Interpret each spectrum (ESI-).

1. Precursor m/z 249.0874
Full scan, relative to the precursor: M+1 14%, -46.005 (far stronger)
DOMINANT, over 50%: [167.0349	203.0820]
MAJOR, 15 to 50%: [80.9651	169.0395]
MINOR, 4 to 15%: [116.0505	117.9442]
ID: Ion formula C12H13N2O4-; adduct and structure open. It comes off at 187 s. CE 30.
Fragment ions: 203.0820: C11H11N2O2- (CH2O2 lost); 167.0349: C8H7O4- (C4H6N2 lost); 116.0505: C8H6N- (C4H7NO4 lost)

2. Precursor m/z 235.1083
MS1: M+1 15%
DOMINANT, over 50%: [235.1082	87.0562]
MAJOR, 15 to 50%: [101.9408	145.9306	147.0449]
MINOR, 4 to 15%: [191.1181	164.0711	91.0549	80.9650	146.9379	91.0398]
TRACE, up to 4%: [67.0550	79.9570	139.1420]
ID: Ion formula C12H15N2O3-; adduct and structure open. It comes off at 188 s. CE 30.
Fragment ions: 235.1082: C12H15N2O3- precursor; 191.1181: C11H15N2O- (CO2 lost); 164.0711: C9H10NO2- (C3H5NO lost); 147.0449: C9H7O2- (C3H8N2O lost); 91.0549: C7H7- (C5H8N2O3 lost); 91.0398: C3H7O3- (C9H8N2 lost); 87.0562: C3H7N2O- (C9H8O2 lost); 67.0550: C5H7- (C7H8N2O3 lost)

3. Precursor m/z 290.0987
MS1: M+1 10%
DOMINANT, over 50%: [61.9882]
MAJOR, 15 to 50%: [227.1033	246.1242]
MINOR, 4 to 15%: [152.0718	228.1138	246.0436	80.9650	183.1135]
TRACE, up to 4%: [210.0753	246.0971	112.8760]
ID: Ion formula C10H16N3O7-; adduct and structure open. It comes off at 185 s. CE 30.
Fragment ions: 183.1135: C9H15N2O2- (CHNO5 lost); 152.0718: C8H10NO2- (C2H6N2O5 lost)

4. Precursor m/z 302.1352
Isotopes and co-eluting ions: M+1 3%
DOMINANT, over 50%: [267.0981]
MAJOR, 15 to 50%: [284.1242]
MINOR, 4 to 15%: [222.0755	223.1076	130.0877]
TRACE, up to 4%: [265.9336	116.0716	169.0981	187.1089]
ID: Ion C12H20N3O6-, likely [M-H]- of C12H21N3O6; structure open. Likely class: Polypeptides. It comes off at 183 s. CE 30.
Chance of each structure for C12H21N3O6 [M-H]-: 0.18 Asp-Gly-Leu, CC(C)CC(NC(=O)CNC(=O)C(N)CC(=O)O)C(=O)O; 0.08 Asp-Gly-Ile, CCC(C)C(NC(=O)CNC(=O)C(N)CC(=O)O)C(=O)O; 0.74 none of these
Fragment ions: 284.1242: C12H18N3O5- (H2O lost); 267.0981: C12H15N2O5- (H2O + NH3 lost); 223.1076: C11H15N2O3- (CH5NO3 lost); 130.0877: C6H12NO2- (C6H8N2O4 lost)

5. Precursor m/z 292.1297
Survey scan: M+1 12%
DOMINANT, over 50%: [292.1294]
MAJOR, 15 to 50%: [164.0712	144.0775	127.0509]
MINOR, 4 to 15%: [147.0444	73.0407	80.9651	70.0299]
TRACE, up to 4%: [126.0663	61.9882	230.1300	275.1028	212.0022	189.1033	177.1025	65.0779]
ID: Ion formula C14H18N3O4-; adduct and structure open. It comes off at 184 s. CE 30.
Fragment ions: 292.1294: C14H18N3O4- precursor; 275.1028: C14H15N2O4- (NH3 lost); 230.1300: C13H16N3O- (CH2O3 lost); 189.1033: C11H13N2O- (C3H5NO3 lost); 177.1025: C10H13N2O- (C4H5NO3 lost); 164.0712: C9H10NO2- (C5H8N2O2 lost); 147.0444: C9H7O2- (C5H11N3O2 lost); 144.0775: C5H10N3O2- (C9H8O2 lost); 127.0509: C5H7N2O2- (C9H11NO2 lost); 126.0663: C5H8N3O- (C9H10O3 lost); 73.0407: C2H5N2O-; 70.0299: C3H4NO-

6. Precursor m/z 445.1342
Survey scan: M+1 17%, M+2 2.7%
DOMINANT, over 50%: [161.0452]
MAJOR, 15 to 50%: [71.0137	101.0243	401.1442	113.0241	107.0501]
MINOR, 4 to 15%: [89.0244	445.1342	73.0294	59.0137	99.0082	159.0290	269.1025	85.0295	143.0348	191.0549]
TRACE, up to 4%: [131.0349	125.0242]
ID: Ion formula C19H25O12-; adduct and structure open. It comes off at 184 s. CE 30.
Fragment ions: 445.1342: C19H25O12- precursor; 401.1442: C18H25O10- (CO2 lost); 269.1025: C13H17O6- (C6H8O6 lost); 191.0549: C7H11O6-; 161.0452: C6H9O5-; 159.0290: C6H7O5-; 143.0348: C6H7O4-; 113.0241: C5H5O3-; 107.0501: C7H7O-; 101.0243: C4H5O3-; 99.0082: C4H3O3-; 89.0244: C3H5O3-; 85.0295: C4H5O2-; 73.0294: C3H5O2-; 71.0137: C3H3O2-; 59.0137: C2H3O2-

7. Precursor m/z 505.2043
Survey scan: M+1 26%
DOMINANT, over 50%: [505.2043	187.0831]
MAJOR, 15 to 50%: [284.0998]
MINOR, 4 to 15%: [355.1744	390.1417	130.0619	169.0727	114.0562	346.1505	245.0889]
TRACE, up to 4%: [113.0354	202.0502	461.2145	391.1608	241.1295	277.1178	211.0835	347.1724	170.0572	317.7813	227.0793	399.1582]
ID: Ion C22H29N6O8-, likely [M-H]- of C22H30N6O8; structure open. It comes off at 183 s. CE 30.
Chance of each structure for C22H30N6O8 [M-H]-: 0.20 NCC(=O)NCC(=O)NCC(=O)NCC(=O)NC(Cc1ccc(O)cc1)C(=O)N1CCCC1C(=O)O (in silico); 0.80 none of these
Fragment ions: 505.2043: C22H29N6O8- precursor; 390.1417: C17H20N5O6- (C5H9NO2 lost); 284.0998: C10H14N5O5-; 245.0889: C8H13N4O5-; 187.0831: C6H11N4O3-; 169.0727: C6H9N4O2-; 130.0619: C4H8N3O2-; 114.0562: C5H8NO2-; 113.0354: C4H5N2O2-

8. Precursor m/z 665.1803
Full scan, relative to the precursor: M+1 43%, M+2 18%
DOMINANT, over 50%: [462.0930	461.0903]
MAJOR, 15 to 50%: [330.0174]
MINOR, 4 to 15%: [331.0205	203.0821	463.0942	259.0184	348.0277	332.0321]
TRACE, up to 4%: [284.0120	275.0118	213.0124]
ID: Unknown. It comes off at 187 s. CE 30.

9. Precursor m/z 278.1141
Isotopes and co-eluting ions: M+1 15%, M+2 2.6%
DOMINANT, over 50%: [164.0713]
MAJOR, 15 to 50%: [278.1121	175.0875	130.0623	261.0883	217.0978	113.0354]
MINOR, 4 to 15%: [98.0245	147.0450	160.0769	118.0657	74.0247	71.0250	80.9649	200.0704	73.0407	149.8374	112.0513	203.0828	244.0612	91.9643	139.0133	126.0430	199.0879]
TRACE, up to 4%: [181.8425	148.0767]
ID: Ion formula C13H16N3O4-; adduct and structure open. Likely class: Carboxylic acids and derivatives. It comes off at 183 s. CE 30.
Fragment ions: 278.1121: C13H16N3O4- precursor; 261.0883: C13H13N2O4- (NH3 lost); 217.0978: C12H13N2O2- (CH3NO2 lost); 203.0828: C11H11N2O2- (C2H5NO2 lost); 200.0704: C12H10NO2- (CH6N2O2 lost); 199.0879: C12H11N2O- (CH5NO3 lost); 175.0875: C10H11N2O- (C3H5NO3 lost); 164.0713: C9H10NO2- (C4H6N2O2 lost); 160.0769: C10H10NO- (C3H6N2O3 lost); 147.0450: C9H7O2- (C4H9N3O2 lost); 130.0623: C4H8N3O2- (C9H8O2 lost); 118.0657: C8H8N- (C5H8N2O4 lost); 113.0354: C4H5N2O2- (C9H11NO2 lost); 112.0513: C4H6N3O- (C9H10O3 lost); 98.0245: C4H4NO2- (C9H12N2O2 lost); 74.0247: C2H4NO2-; 73.0407: C2H5N2O-; 71.0250: C2H3N2O-

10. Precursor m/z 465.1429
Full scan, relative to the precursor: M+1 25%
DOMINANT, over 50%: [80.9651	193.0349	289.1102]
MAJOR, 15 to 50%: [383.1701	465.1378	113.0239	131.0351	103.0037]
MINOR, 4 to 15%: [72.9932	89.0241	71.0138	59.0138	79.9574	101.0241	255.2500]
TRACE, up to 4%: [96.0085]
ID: Ion formula probably C19H29O11S-. It comes off at 185 s. CE 30.
Fragment ions: 465.1378: C19H29O11S- precursor; 383.1701: C19H27O8- (H2O3S lost); 289.1102: C13H21O5S- (C6H8O6 lost); 193.0349: C6H9O7-; 131.0351: C5H7O4-; 113.0239: C5H5O3-; 103.0037: C3H3O4-; 101.0241: C4H5O3-; 89.0241: C3H5O3-; 80.9651: HO3S-; 72.9932: C2HO3-; 71.0138: C3H3O2-; 59.0138: C2H3O2-

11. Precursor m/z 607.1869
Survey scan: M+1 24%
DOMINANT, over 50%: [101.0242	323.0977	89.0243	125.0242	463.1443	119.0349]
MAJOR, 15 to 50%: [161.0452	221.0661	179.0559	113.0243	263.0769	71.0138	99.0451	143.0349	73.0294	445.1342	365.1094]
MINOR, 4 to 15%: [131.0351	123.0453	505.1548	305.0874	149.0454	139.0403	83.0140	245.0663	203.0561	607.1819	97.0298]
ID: Ion C25H35O17-, likely [M-H]- of C25H36O17; structure open. It comes off at 186 s. CE 30.
Fragment ions: 607.1819: C25H35O17- precursor; 505.1548: C21H29O14- (C4H6O3 lost); 463.1443: C19H27O13- (C6H8O4 lost); 445.1342: C19H25O12- (C6H10O5 lost); 323.0977: C12H19O10-; 305.0874: C12H17O9-; 263.0769: C10H15O8-; 245.0663: C10H13O7-; 221.0661: C8H13O7-; 203.0561: C8H11O6-; 179.0559: C6H11O6-; 161.0452: C6H9O5-; 149.0454: C5H9O5-; 143.0349: C6H7O4-; 139.0403: C7H7O3-; 131.0351: C5H7O4-; 125.0242: C6H5O3-; 123.0453: C7H7O2-; 119.0349: C4H7O4-; 113.0243: C5H5O3-; 101.0242: C4H5O3-; 99.0451: C5H7O2-; 97.0298: C5H5O2-; 89.0243: C3H5O3-; 83.0140: C4H3O2-; 73.0294: C3H5O2-; 71.0138: C3H3O2-

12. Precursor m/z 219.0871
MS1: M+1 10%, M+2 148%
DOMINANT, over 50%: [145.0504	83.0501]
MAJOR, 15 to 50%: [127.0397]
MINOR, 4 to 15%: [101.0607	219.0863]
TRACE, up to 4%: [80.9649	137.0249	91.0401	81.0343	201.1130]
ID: Ion formula C9H15O6-; adduct and structure open. It comes off at 185 s. CE 30.
Fragment ions: 219.0863: C9H15O6- precursor; 145.0504: C6H9O4- (C3H6O2 lost); 127.0397: C6H7O3- (C3H8O3 lost); 101.0607: C5H9O2- (C4H6O4 lost); 83.0501: C5H7O- (C4H8O5 lost)

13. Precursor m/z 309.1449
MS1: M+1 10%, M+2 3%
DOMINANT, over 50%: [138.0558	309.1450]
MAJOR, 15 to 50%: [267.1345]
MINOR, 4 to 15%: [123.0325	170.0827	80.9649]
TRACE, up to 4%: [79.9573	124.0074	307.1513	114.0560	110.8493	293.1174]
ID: Ion C15H21N2O5-, likely [M-H]- of C15H22N2O5; structure open. It comes off at 182 s. CE 30.
Fragment ions: 309.1450: C15H21N2O5- precursor; 267.1345: C13H19N2O4- (C2H2O lost); 170.0827: C8H12NO3- (C7H9NO2 lost); 138.0558: C7H8NO2- (C8H13NO3 lost)

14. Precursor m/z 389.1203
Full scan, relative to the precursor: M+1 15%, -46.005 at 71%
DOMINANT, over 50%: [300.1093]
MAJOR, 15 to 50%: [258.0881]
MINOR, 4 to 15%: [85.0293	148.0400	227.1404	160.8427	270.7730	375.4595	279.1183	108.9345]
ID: Ion formula C16H17N6O6-; adduct and structure open. Another ion of the same compound would help confirm this. It comes off at 183 s. CE 30.
Fragment ions: 300.1093: C14H14N5O3- (C2H3NO3 lost); 258.0881: C13H12N3O3- (C3H5N3O3 lost); 148.0400: C8H6NO2-; 85.0293: C4H5O2-

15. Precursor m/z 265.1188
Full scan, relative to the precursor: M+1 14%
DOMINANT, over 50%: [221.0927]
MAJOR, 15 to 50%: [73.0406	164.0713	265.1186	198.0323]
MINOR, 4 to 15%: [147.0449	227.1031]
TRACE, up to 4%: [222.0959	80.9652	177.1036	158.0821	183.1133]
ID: H-Thr-Phe-OH, CC(O)C(N)C(=O)NC(Cc1ccccc1)C(=O)O or a close isomer (C13H18N2O4, [M-H]-). It comes off at 188 s. CE 30.
Chance of each structure for C13H18N2O4 [M-H]-: 0.93 H-Thr-Phe-OH, CC(O)C(N)C(=O)NC(Cc1ccccc1)C(=O)O; 0.07 none of these
Fragment ions: 265.1186: C13H17N2O4- precursor; 227.1031: C10H15N2O4- (C3H2 lost); 221.0927: C11H13N2O3- (C2H4O lost); 164.0713: C9H10NO2- (C4H7NO2 lost); 147.0449: C9H7O2- (C4H10N2O2 lost); 73.0406: C2H5N2O- (C11H12O3 lost)

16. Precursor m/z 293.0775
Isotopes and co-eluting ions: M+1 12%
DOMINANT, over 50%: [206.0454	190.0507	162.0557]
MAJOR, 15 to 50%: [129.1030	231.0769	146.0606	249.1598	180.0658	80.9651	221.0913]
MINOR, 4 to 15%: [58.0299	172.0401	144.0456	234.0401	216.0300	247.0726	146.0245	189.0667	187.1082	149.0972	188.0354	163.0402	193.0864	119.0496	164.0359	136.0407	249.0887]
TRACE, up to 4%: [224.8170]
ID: Ion formula C13H13N2O6-; adduct and structure open. It comes off at 187 s. CE 30.
Fragment ions: 247.0726: C12H11N2O4- (CH2O2 lost); 234.0401: C11H8NO5- (C2H5NO lost); 231.0769: C12H11N2O3- (CH2O3 lost); 216.0300: C11H6NO4- (C2H7NO2 lost); 206.0454: C10H8NO4- (C3H5NO2 lost); 193.0864: C11H13O3- (C2N2O3 lost); 190.0507: C10H8NO3- (C3H5NO3 lost); 189.0667: C10H9N2O2- (C3H4O4 lost); 188.0354: C10H6NO3- (C3H7NO3 lost); 180.0658: C9H10NO3- (C4H3NO3 lost); 172.0401: C10H6NO2- (C3H7NO4 lost); 164.0359: C8H6NO3- (C5H7NO3 lost); 163.0402: C9H7O3- (C4H6N2O3 lost); 162.0557: C9H8NO2- (C4H5NO4 lost); 149.0972: C10H13O- (C3N2O5 lost); 146.0606: C9H8NO- (C4H5NO5 lost); 144.0456: C9H6NO- (C4H7NO5 lost); 136.0407: C7H6NO2- (C6H7NO4 lost); 119.0496: C8H7O- (C5H6N2O5 lost); 58.0299: C2H4NO-

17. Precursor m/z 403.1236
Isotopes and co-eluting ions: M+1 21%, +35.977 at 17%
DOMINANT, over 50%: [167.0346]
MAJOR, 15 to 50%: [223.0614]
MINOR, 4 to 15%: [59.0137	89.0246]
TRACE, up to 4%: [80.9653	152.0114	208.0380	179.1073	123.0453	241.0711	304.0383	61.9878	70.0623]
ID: Ion C17H23O11-, likely [M-H]- of C17H24O11; structure open. It comes off at 185 s. CE 30.
Chance of each structure for C17H24O11 [M-H]-: 0.11 COc1cc(C(=O)OCC(O)COC2OC(CO)C(O)C(O)C2O)ccc1O (in silico); 0.06 COc1cc(C(=O)OCC(CO)OC2OC(CO)C(O)C(O)C2O)ccc1O (in silico); 0.83 none of these
Fragment ions: 223.0614: C11H11O5- (C6H12O6 lost); 167.0346: C8H7O4-; 89.0246: C3H5O3-; 59.0137: C2H3O2-

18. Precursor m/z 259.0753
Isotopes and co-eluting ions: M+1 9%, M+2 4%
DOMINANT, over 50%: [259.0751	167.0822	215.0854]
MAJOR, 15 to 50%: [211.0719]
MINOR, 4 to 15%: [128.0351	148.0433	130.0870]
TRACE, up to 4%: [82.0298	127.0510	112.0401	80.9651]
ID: Ion formula C10H15N2O4S-; adduct and structure open. It comes off at 188 s. CE 30.
Fragment ions: 259.0751: C10H15N2O4S- precursor; 215.0854: C9H15N2O2S- (CO2 lost); 211.0719: C9H11N2O4- (CH4S lost); 167.0822: C8H11N2O2- (C2H4O2S lost); 148.0433: C5H10NO2S- (C5H5NO2 lost); 130.0870: C6H12NO2- (C4H3NO2S lost); 128.0351: C5H6NO3- (C5H9NOS lost)

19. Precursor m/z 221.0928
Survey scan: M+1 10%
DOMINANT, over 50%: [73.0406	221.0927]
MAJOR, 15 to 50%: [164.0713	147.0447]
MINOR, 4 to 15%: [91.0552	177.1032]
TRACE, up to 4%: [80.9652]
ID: Ion formula C11H13N2O3-; adduct and structure open. It comes off at 185 s. CE 30.
Fragment ions: 221.0927: C11H13N2O3- precursor; 177.1032: C10H13N2O- (CO2 lost); 164.0713: C9H10NO2- (C2H3NO lost); 147.0447: C9H7O2- (C2H6N2O lost); 91.0552: C7H7- (C4H6N2O3 lost); 73.0406: C2H5N2O- (C9H8O2 lost)

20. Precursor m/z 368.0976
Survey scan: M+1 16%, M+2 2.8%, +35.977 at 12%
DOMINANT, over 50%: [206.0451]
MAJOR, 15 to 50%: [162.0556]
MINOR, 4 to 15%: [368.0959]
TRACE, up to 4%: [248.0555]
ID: Ion C16H18NO9-, likely [M-H]- of C16H19NO9; structure open. It comes off at 188 s. CE 30.
Fragment ions: 368.0959: C16H18NO9- precursor; 206.0451: C10H8NO4- (C6H10O5 lost); 162.0556: C9H8NO2-

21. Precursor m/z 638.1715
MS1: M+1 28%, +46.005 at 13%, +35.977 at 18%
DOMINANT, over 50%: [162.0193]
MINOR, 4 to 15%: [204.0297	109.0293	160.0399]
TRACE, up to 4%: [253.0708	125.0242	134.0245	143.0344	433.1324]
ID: No annotation. It comes off at 182 s. CE 30.

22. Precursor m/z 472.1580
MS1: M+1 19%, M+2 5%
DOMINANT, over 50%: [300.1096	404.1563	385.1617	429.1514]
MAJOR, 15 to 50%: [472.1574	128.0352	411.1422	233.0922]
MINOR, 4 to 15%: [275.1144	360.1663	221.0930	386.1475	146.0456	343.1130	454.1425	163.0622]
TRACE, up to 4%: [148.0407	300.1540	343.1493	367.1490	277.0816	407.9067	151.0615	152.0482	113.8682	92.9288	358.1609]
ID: Ion C20H22N7O7-, likely [M-H]- of C20H23N7O7; structure open. Likely class: Carboxylic acids and derivatives. It comes off at 181 s. CE 30.
Chance of each structure for C20H23N7O7 [M-H]-: 0.14 N=c1nc(O)c2c([nH]1)N=CC(CNc1ccc(C(=O)NC(CCC(=O)O)C(=O)O)cc1)N2CO; 0.07 CN1C(=O)c2nc(N)nc(=O)n2CC1CNc1ccc(C(=O)NC(CCC(=O)O)C(=O)O)cc1; 0.04 Nc1nc(O)c2c(n1)NC(CNc1ccc(C(=O)NC(CCC(=O)O)C(=O)O)cc1)CN2C=O; 0.75 none of these
Fragment ions: 472.1574: C20H22N7O7- precursor; 429.1514: C19H21N6O6- (HNCO lost); 411.1422: C19H19N6O5- (CH3NO2 lost); 404.1563: C18H22N5O6- (C2N2O lost); 385.1617: C18H21N6O4- (C2HNO3 lost); 360.1663: C17H22N5O4- (C3N2O3 lost); 300.1096: C14H14N5O3- (C6H8N2O4 lost); 275.1144: C13H15N4O3- (C7H7N3O4 lost); 233.0922: C12H13N2O3-; 221.0930: C11H13N2O3-; 163.0622: C7H7N4O-; 146.0456: C5H8NO4-; 128.0352: C5H6NO3-

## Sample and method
Organism: Mus musculus
Instrument: Thermo Orbitrap Exploris 120
Preparation in this study: Ileal contents extracted with 80% methanol-water by vortex and ultrasonication at low temperature; ACQUITY UPLC HSS T3 column; Thermo Orbitrap Exploris 120, DDA, positive and negative HESI modes; QC injected periodically.
Treatment: sodium fluoride (gavage)
Extract: 80% methanol-water
Strain: C57BL/6J
Material: ileal contents
Dose: 12 mg/kg
Time: 8 weeks
Project: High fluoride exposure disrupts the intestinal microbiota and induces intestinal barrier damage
